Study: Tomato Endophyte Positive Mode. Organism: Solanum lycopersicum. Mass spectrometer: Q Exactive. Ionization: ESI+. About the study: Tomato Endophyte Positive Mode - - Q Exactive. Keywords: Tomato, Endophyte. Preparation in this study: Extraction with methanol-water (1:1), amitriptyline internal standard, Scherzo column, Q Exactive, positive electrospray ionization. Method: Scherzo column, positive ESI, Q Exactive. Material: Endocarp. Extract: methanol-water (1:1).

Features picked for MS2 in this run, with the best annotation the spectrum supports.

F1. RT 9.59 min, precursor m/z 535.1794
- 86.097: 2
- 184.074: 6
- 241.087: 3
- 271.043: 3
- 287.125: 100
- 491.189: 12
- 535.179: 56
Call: Likely formula C24H32O12 ([M+Na]+, ion C24H32NaO12+).
Annotated peaks: m/z 287.125 C15H20NaO4+; m/z 491.189 C23H32NaO10+ loss of CO2; m/z 535.179 C24H32NaO12+ precursor

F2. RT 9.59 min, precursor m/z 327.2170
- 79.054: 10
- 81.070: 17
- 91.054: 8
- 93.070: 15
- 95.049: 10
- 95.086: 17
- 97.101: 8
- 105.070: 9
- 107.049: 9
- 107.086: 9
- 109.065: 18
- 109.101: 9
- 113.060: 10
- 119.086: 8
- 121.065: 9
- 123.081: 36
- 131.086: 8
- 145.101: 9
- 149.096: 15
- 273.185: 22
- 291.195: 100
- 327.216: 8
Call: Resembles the [M+H-H2O]+ spectrum of FA 18:2;O3 (m/z 311.2217); the precursor differs by +O. (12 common, 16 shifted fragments) Ion formula C18H31O5+. The link is tentative.
Annotated peaks: m/z 79.054 C6H7+; m/z 81.070 C6H9+; m/z 91.054 C7H7+; m/z 93.070 C7H9+; m/z 95.049 C6H7O+; m/z 95.086 C7H11+; m/z 97.101 C7H13+; m/z 105.070 C8H9+; m/z 107.049 C7H7O+; m/z 107.086 C8H11+; m/z 109.065 C7H9O+; m/z 109.101 C8H13+; m/z 113.060 C6H9O2+; m/z 119.086 C9H11+; m/z 121.065 C8H9O+; m/z 123.081 C8H11O+; m/z 131.086 C10H11+; m/z 145.101 C11H13+; m/z 149.096 C10H13O+; m/z 273.185 C18H25O2+ loss of 3 H2O; m/z 291.195 C18H27O3+ loss of 2 H2O; m/z 327.216 C18H31O5+ precursor

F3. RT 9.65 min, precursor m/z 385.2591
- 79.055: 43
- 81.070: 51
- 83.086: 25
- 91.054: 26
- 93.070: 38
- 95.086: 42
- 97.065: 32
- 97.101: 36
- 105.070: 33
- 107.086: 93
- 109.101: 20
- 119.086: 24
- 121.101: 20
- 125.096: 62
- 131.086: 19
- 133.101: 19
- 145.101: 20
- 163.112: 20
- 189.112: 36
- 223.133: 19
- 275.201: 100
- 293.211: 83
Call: Tentative composition C21H37O6+.
Annotated peaks: m/z 79.055 C6H7+; m/z 81.070 C6H9+; m/z 83.086 C6H11+; m/z 91.054 C7H7+; m/z 93.070 C7H9+; m/z 95.086 C7H11+; m/z 97.065 C6H9O+; m/z 97.101 C7H13+; m/z 105.070 C8H9+; m/z 107.086 C8H11+; m/z 109.101 C8H13+; m/z 119.086 C9H11+; m/z 121.101 C9H13+; m/z 125.096 C8H13O+; m/z 131.086 C10H11+; m/z 133.101 C10H13+; m/z 145.101 C11H13+; m/z 163.112 C11H15O+; m/z 189.112 C9H17O4+; m/z 223.133 C13H19O3+; m/z 275.201 C18H27O2+; m/z 293.211 C18H29O3+ loss of C3H8O3

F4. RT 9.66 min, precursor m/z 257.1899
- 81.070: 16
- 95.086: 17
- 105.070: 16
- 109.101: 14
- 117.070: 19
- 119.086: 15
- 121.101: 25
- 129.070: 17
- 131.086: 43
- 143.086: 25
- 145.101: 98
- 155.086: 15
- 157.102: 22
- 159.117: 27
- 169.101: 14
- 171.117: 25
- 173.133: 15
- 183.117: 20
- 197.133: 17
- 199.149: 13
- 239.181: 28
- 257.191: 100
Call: Composition C18H25O+; not identified further.
Annotated peaks: m/z 81.070 C6H9+; m/z 95.086 C7H11+; m/z 105.070 C8H9+; m/z 109.101 C8H13+; m/z 117.070 C9H9+; m/z 119.086 C9H11+; m/z 121.101 C9H13+; m/z 129.070 C10H9+; m/z 131.086 C10H11+; m/z 143.086 C11H11+; m/z 145.101 C11H13+; m/z 155.086 C12H11+; m/z 157.102 C12H13+; m/z 159.117 C12H15+ loss of C6H10O; m/z 169.101 C13H13+ loss of C5H12O; m/z 171.117 C13H15+ loss of C5H10O; m/z 173.133 C13H17+ loss of C5H8O; m/z 183.117 C14H15+ loss of C4H10O; m/z 197.133 C15H17+ loss of C3H8O; m/z 199.149 C15H19+ loss of C3H6O; m/z 239.181 C18H23+ loss of H2O; m/z 257.191 C18H25O+ precursor

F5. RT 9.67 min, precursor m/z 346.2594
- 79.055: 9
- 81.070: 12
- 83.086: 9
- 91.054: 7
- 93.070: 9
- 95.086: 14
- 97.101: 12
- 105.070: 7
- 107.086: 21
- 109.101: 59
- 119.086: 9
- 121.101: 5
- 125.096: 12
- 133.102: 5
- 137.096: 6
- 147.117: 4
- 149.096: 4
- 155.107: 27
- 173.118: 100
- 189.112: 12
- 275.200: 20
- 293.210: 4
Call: Likely formula C18H32O5 ([M+NH4]+, ion C18H36NO5+). Class: Fatty Acyls.
Annotated peaks: m/z 79.055 C6H7+; m/z 81.070 C6H9+; m/z 83.086 C6H11+; m/z 91.054 C7H7+; m/z 93.070 C7H9+; m/z 95.086 C7H11+; m/z 97.101 C7H13+; m/z 105.070 C8H9+; m/z 107.086 C8H11+; m/z 109.101 C8H13+; m/z 119.086 C9H11+; m/z 121.101 C9H13+; m/z 125.096 C8H13O+; m/z 133.102 C10H13+; m/z 137.096 C9H13O+; m/z 147.117 C11H15+; m/z 155.107 C9H15O2+; m/z 173.118 C9H17O3+; m/z 189.112 C9H17O4+; m/z 275.200 C18H27O2+ loss of H9NO3

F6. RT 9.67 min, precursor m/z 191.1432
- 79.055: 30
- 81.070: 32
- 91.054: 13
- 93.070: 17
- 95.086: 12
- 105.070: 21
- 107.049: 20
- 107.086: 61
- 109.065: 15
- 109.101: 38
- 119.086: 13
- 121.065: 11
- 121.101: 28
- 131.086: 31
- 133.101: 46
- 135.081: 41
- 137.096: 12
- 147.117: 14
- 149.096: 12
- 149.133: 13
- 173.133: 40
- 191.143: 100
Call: Composition C13H19O+; not identified further.
Annotated peaks: m/z 79.055 C6H7+; m/z 81.070 C6H9+; m/z 91.054 C7H7+; m/z 93.070 C7H9+ loss of C6H10O; m/z 95.086 C7H11+ loss of C6H8O; m/z 105.070 C8H9+ loss of C5H10O; m/z 107.049 C7H7O+ loss of C6H12; m/z 107.086 C8H11+ loss of C5H8O; m/z 109.065 C7H9O+ loss of C6H10; m/z 109.101 C8H13+ loss of C5H6O; m/z 119.086 C9H11+ loss of C4H8O; m/z 121.065 C8H9O+ loss of C5H10; m/z 121.101 C9H13+ loss of C4H6O; m/z 131.086 C10H11+ loss of C3H8O; m/z 133.101 C10H13+ loss of C3H6O; m/z 135.081 C9H11O+ loss of C4H8; m/z 137.096 C9H13O+ loss of C4H6; m/z 147.117 C11H15+ loss of C2H4O; m/z 149.096 C10H13O+ loss of C3H6; m/z 149.133 C11H17+ loss of C2H2O; m/z 173.133 C13H17+ loss of H2O; m/z 191.143 C13H19O+ precursor

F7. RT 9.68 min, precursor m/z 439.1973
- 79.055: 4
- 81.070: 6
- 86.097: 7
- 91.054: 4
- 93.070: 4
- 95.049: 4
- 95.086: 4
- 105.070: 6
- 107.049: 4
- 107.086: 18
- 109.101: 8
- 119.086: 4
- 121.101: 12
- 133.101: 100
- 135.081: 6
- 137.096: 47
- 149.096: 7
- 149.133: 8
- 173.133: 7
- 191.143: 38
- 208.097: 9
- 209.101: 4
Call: Composition C22H31O9+; not identified further.
Annotated peaks: m/z 79.055 C6H7+; m/z 81.070 C6H9+; m/z 91.054 C7H7+; m/z 93.070 C7H9+; m/z 95.049 C6H7O+; m/z 105.070 C8H9+; m/z 107.086 C8H11+; m/z 109.101 C8H13+; m/z 119.086 C9H11+; m/z 121.101 C9H13+; m/z 133.101 C10H13+; m/z 135.081 C9H11O+; m/z 137.096 C9H13O+; m/z 149.096 C10H13O+; m/z 149.133 C11H17+; m/z 173.133 C13H17+; m/z 191.143 C13H19O+

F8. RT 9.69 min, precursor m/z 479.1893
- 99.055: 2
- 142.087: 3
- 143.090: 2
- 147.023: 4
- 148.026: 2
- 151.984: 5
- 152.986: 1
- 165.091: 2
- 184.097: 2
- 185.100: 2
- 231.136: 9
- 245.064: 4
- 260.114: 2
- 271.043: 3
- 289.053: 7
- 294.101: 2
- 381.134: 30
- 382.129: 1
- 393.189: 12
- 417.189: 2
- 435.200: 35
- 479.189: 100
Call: Likely formula C22H32O10 ([M+Na]+, ion C22H32NaO10+).
Candidates for C22H32O10 [M+Na]+, with the chance of each: CC1=CC(=O)CC(C)(C)C1C=CC(C)OC1OC(COC(=O)CC(=O)O)C(O)C(O)C1O (in silico) 12%; CC(=O)C=CC1=C(C)CC(OC2OC(COC(=O)CC(=O)O)C(O)C(O)C2O)CC1(C)C (in silico) 3%; not listed 85%
Annotated peaks: m/z 165.091 C10H13O2+; m/z 231.136 C13H20NaO2+; m/z 245.064 C8H14NaO7+; m/z 271.043 C9H12NaO8+; m/z 289.053 C9H14NaO9+; m/z 393.189 C19H30NaO7+ loss of C3H2O3; m/z 417.189 C21H30NaO7+ loss of CH2O3; m/z 435.200 C21H32NaO8+ loss of CO2; m/z 479.189 C22H32NaO10+ precursor
